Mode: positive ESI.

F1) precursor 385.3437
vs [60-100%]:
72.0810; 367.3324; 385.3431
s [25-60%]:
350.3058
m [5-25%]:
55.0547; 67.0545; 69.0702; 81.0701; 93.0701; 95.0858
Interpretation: Ion C22H45N2O3+, likely [M+H]+ of C22H44N2O3; structure open. Likely class: Fatty Acyls. (p = 0.99). Observed at 5.8 min.
Annotated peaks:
  385.3431: precursor
  367.3324: C22H43N2O2+ loss of H2O
  350.3058: C22H40NO2+ loss of H2O + NH3
  95.0858: C7H11+
  93.0701: C7H9+
  81.0701: C6H9+
  72.0810: C4H10N+
  69.0702: C5H9+
  67.0545: C5H7+
  55.0547: C4H7+

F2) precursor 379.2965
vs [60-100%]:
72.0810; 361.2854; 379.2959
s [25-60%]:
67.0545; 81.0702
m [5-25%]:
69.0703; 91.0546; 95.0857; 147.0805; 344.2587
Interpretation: Ion C22H39N2O3+, likely [M+H]+ of C22H38N2O3; structure open. (p = 0.73). Observed at 5.9 min.
Annotated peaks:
  379.2959: precursor
  361.2854: C22H37N2O2+ loss of H2O
  344.2587: C22H34NO2+ loss of H2O + NH3
  147.0805: C10H11O+
  95.0857: C7H11+
  91.0546: C7H7+
  81.0702: C6H9+
  72.0810: C4H10N+
  69.0703: C5H9+
  67.0545: C5H7+

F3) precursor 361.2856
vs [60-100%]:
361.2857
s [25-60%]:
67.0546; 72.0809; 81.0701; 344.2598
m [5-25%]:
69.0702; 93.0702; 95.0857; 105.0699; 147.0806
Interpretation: Tentative composition C22H37N2O2+. (p = 0.52). Observed at 5.8 min.
Annotated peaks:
  361.2857: precursor
  344.2598: C22H34NO2+ loss of NH3
  147.0806: C10H11O+
  105.0699: C8H9+
  95.0857: C7H11+
  93.0702: C7H9+
  81.0701: C6H9+
  72.0809: C4H10N+
  69.0702: C5H9+
  67.0546: C5H7+

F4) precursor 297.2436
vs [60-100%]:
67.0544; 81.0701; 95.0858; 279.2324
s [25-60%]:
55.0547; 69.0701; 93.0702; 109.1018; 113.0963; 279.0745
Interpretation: The ion is best explained as C18H33O3+. Observed at 5.7 min.
Annotated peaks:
  279.2324: C18H31O2+ loss of H2O
  113.0963: C7H13O+
  109.1018: C8H13+
  95.0858: C7H11+
  93.0702: C7H9+
  81.0701: C6H9+
  69.0701: C5H9+
  67.0544: C5H7+
  55.0547: C4H7+

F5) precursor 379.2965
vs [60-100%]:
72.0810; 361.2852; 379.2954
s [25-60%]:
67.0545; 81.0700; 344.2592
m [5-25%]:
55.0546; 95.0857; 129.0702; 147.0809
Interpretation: Ion C22H39N2O3+, likely [M+H]+ of C22H38N2O3; structure open. (p = 0.73). Observed at 5.8 min.
Annotated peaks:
  379.2954: precursor
  361.2852: C22H37N2O2+ loss of H2O
  344.2592: C22H34NO2+ loss of H2O + NH3
  147.0809: C10H11O+
  129.0702: C10H9+
  95.0857: C7H11+
  81.0700: C6H9+
  72.0810: C4H10N+
  67.0545: C5H7+
  55.0546: C4H7+

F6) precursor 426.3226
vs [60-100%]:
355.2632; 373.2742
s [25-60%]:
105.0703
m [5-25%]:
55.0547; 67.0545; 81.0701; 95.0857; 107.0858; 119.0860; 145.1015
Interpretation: Composition C24H44NO5+; not identified further. Likely class: Steroids and steroid derivatives. (p = 1.00). Observed at 5.8 min.
Annotated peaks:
  373.2742: C24H37O3+ loss of 2 H2O + NH3
  355.2632: C24H35O2+ loss of H9NO3
  145.1015: C11H13+
  119.0860: C9H11+
  107.0858: C8H11+
  105.0703: C8H9+
  95.0857: C7H11+
  81.0701: C6H9+
  67.0545: C5H7+
  55.0547: C4H7+

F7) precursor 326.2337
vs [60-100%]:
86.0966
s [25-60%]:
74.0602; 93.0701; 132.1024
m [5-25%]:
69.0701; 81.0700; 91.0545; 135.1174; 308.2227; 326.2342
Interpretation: Composition C18H32NO4+; not identified further. Likely class: Carboxylic acids and derivatives. (p = 1.00). Observed at 5.7 min.
Annotated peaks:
  326.2342: precursor
  308.2227: C18H30NO3+ loss of H2O
  135.1174: C10H15+
  132.1024: C6H14NO2+
  93.0701: C7H9+
  91.0545: C7H7+
  86.0966: C5H12N+
  81.0700: C6H9+
  74.0602: C3H8NO+
  69.0701: C5H9+
Chance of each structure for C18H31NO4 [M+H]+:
  N-<9,10-dihydrojasmonoyl>-(S)-isoleucine, CCCCCC1C(=O)CCC1CC(=O)NC(C(=O)O)C(C)CC (0.21)
  not listed (0.79)

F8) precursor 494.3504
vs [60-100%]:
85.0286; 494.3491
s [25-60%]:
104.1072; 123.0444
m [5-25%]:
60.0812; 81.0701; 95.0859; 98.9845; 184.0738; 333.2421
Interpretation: Lipid: CAR 21:4;O2 (C28H47NO6, [M+H]+). Only the carbons, unsaturation and extra oxygens of the chain are known. Observed at 5.9 min.
Annotated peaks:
  494.3491: precursor
  333.2421: C21H33O3+
  184.0738: C9H12O4+•
  123.0444: C7H7O2+
  104.1072: C5H14NO+
  95.0859: C7H11+
  85.0286: C4H5O2+
  81.0701: C6H9+
  60.0812: C3H10N+

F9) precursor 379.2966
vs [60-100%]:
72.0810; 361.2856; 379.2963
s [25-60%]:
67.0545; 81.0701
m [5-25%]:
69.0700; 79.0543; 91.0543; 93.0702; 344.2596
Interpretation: Ion C22H39N2O3+, likely [M+H]+ of C22H38N2O3; structure open. (p = 0.73). Observed at 5.9 min.
Annotated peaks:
  379.2963: precursor
  361.2856: C22H37N2O2+ loss of H2O
  344.2596: C22H34NO2+ loss of H2O + NH3
  93.0702: C7H9+
  91.0543: C7H7+
  81.0701: C6H9+
  79.0543: C6H7+
  72.0810: C4H10N+
  69.0700: C5H9+
  67.0545: C5H7+

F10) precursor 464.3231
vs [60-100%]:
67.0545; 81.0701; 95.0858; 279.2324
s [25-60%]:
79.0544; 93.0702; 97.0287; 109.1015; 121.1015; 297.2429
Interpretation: Ion C23H46NO8+, likely [M+NH4]+ of C23H42O8; structure open. (p = 0.92). Observed at 5.9 min.
Annotated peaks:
  297.2429: C18H33O3+
  121.1015: C9H13+
  109.1015: C8H13+
  97.0287: C5H5O2+
  95.0858: C7H11+
  93.0702: C7H9+
  81.0701: C6H9+
  79.0544: C6H7+
  67.0545: C5H7+

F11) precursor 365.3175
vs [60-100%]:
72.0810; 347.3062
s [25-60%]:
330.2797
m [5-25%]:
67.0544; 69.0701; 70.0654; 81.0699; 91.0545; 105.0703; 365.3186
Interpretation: Composition C22H41N2O2+; not identified further. (p = 1.00). Observed at 5.8 min.
Annotated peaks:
  365.3186: precursor
  347.3062: C22H39N2O+ loss of H2O
  330.2797: C22H36NO+ loss of H2O + NH3
  105.0703: C8H9+
  91.0545: C7H7+
  81.0699: C6H9+
  72.0810: C4H10N+
  70.0654: C4H8N+
  69.0701: C5H9+
  67.0544: C5H7+

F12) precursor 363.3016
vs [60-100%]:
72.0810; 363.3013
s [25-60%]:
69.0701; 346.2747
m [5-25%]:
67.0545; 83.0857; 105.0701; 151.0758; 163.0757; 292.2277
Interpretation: Tentative composition C22H39N2O2+. (p = 0.74). Observed at 5.8 min.
Annotated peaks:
  363.3013: precursor
  346.2747: C22H36NO2+ loss of NH3
  292.2277: C18H30NO2+ loss of C4H9N
  163.0757: C10H11O2+
  151.0758: C9H11O2+
  105.0701: C8H9+
  83.0857: C6H11+
  72.0810: C4H10N+
  69.0701: C5H9+
  67.0545: C5H7+

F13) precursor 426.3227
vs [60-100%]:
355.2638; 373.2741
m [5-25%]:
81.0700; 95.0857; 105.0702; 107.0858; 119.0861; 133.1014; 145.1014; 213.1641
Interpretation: cholic acid, C24H40O5, [M+NH4]+, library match (level 2). SMILES CC(CCC(=O)O)C1CCC2C3C(O)CC4CC(O)CCC4(C)C3CC(O)C12C A positional isomer or stereoisomer could give the same spectrum. Class: Lipids and lipid-like molecules / Steroids and steroid derivatives. Observed at 6.0 min.
Annotated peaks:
  373.2741: C24H37O3+ loss of 2 H2O + NH3
  355.2638: C24H35O2+ loss of H9NO3
  213.1641: C16H21+
  145.1014: C11H13+
  133.1014: C10H13+
  119.0861: C9H11+
  107.0858: C8H11+
  105.0702: C8H9+
  95.0857: C7H11+
  81.0700: C6H9+

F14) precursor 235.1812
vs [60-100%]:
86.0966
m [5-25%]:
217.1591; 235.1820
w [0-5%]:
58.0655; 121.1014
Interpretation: Ion C14H23N2O+, likely [M+H]+ of C14H22N2O; structure open. (p = 0.99). Observed at 5.7 min.
Annotated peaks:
  235.1820: precursor
  86.0966: C5H12N+

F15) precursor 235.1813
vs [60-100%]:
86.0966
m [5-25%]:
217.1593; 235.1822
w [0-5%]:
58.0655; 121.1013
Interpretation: Ion C14H23N2O+, likely [M+H]+ of C14H22N2O; structure open. (p = 0.99). Observed at 5.9 min.
Annotated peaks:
  235.1822: precursor
  86.0966: C5H12N+

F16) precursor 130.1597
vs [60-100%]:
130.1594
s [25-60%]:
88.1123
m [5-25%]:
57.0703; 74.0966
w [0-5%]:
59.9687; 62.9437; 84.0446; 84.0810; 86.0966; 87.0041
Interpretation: Composition C8H20N+; not identified further. Likely class: Organonitrogen compounds. (p = 1.00). Observed at 5.8 min.
Annotated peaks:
  130.1594: precursor
  88.1123: C5H14N+ loss of C3H6
  74.0966: C4H12N+ loss of C4H8
  57.0703: C4H9+ loss of C4H11N

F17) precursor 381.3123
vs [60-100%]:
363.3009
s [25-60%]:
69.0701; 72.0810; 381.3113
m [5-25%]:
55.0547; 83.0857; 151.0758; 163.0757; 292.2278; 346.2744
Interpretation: Tentative composition C22H41N2O3+. (p = 0.56). Observed at 5.7 min.
Annotated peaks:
  381.3113: precursor
  363.3009: C22H39N2O2+ loss of H2O
  346.2744: C22H36NO2+ loss of H2O + NH3
  292.2278: C18H30NO2+ loss of C4H11NO
  163.0757: C10H11O2+
  151.0758: C9H11O2+
  83.0857: C6H11+
  72.0810: C4H10N+
  69.0701: C5H9+
  55.0547: C4H7+

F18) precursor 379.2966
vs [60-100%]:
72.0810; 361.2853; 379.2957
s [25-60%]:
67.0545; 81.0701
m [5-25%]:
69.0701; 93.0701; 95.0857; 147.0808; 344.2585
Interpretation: Ion C22H39N2O3+, likely [M+H]+ of C22H38N2O3; structure open. (p = 0.73). Observed at 5.7 min.
Annotated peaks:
  379.2957: precursor
  361.2853: C22H37N2O2+ loss of H2O
  344.2585: C22H34NO2+ loss of H2O + NH3
  147.0808: C10H11O+
  95.0857: C7H11+
  93.0701: C7H9+
  81.0701: C6H9+
  72.0810: C4H10N+
  69.0701: C5H9+
  67.0545: C5H7+

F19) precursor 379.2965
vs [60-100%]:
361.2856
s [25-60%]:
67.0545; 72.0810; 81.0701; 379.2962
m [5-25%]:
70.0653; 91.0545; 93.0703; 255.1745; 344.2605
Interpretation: Ion C22H39N2O3+, likely [M+H]+ of C22H38N2O3; structure open. (p = 0.72). Observed at 6.0 min.
Annotated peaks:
  379.2962: precursor
  361.2856: C22H37N2O2+ loss of H2O
  344.2605: C22H34NO2+ loss of H2O + NH3
  93.0703: C7H9+
  91.0545: C7H7+
  81.0701: C6H9+
  72.0810: C4H10N+
  70.0653: C4H8N+
  67.0545: C5H7+

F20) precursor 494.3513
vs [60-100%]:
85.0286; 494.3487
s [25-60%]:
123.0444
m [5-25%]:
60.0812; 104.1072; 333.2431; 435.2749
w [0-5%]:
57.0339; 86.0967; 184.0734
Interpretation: CAR 21:4;O2, C28H47NO6, [M+H]+; acylcarnitine by its class-specific fragments. Observed at 5.9 min.
Annotated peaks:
  494.3487: precursor
  435.2749: C25H39O6+ loss of C3H9N
  333.2431: C21H33O3+
  123.0444: C7H7O2+
  104.1072: C5H14NO+
  86.0967: C5H12N+
  85.0286: C4H5O2+
  60.0812: C3H10N+
  57.0339: C3H5O+

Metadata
Sample origin: Mus musculus
Mass spectrometer: Q Exactive
Material: feces
Strain: C57BL/6J
Method: Q Exactive
Title: Hyperglycemic Gut Antibiotic Resilience
Keywords: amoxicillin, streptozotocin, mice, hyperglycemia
